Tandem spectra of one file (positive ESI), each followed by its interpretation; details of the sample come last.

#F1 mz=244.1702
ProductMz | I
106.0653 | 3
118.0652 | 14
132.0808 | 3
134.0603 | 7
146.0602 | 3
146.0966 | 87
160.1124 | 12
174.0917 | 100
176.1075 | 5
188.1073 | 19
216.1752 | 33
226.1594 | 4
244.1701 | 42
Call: Likely formula C16H21NO ([M+H]+, ion C16H22NO+). (p = 0.83). RT 292 s.

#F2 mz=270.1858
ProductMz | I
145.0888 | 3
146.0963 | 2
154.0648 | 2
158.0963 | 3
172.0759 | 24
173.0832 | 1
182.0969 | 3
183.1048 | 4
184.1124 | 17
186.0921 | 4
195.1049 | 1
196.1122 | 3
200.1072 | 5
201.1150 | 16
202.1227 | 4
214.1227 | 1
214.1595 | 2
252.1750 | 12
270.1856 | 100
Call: Fragment formulas: 252.1750 C18H22N+, 202.1227 C13H16NO+, 200.1072 C13H14NO+, 186.0921 C12H12NO+, 184.1124 C13H14N+, 172.0759 C11H10NO+. Likely formula C18H23NO ([M+H]+, ion C18H24NO+). (p = 0.87). RT 292 s.

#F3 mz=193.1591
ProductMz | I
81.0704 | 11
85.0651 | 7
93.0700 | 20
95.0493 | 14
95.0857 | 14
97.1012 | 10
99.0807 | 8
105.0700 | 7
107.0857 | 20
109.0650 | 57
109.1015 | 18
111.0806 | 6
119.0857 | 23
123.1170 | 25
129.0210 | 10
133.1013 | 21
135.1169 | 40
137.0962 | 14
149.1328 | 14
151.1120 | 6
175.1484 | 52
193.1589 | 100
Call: Fragments: 175.1484 C13H19+, 135.1169 C10H15+, 123.1170 C9H15+, 109.0650 C7H9O+. Composition C13H21O+; not identified further. (p = 1.00). RT 298 s.
Structure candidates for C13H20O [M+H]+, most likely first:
  Ionone, CC(=O)C=CC1C(C)=CCCC1(C)C: 39%
  pseudoionone, CC(=O)C=CC=C(C)CCC=C(C)C: 10%
  7-methyl-4-propan-2-yl-1,3,3a,4,5,7a-hexahydroinden-2-one, CC1=CCC(C(C)C)C2CC(=O)CC12: 4%
  not listed: 47%

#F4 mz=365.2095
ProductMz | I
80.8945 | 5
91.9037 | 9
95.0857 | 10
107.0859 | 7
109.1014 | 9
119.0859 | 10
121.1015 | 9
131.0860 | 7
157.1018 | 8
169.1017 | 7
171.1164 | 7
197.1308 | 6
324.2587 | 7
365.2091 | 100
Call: Composition C22H30NaO3+; not identified further. This ion alone may not settle the call. (p = 0.96). RT 299 s.

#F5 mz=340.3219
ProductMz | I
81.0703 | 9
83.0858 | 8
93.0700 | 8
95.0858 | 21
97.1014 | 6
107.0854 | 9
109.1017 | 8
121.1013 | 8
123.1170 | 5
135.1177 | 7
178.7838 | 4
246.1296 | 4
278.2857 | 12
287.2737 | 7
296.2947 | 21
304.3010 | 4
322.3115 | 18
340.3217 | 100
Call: Fragments: 296.2947 C19H38NO+, 95.0858 C7H11+. Composition C21H42NO2+; not identified further. (p = 0.97). RT 302 s.

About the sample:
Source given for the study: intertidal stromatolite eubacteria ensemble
Acquired on: Q Exactive
Preparation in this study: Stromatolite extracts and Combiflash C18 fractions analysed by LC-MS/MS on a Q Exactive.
Run details: setting: intertidal pool; flag: 3; material: stromatolite
Study: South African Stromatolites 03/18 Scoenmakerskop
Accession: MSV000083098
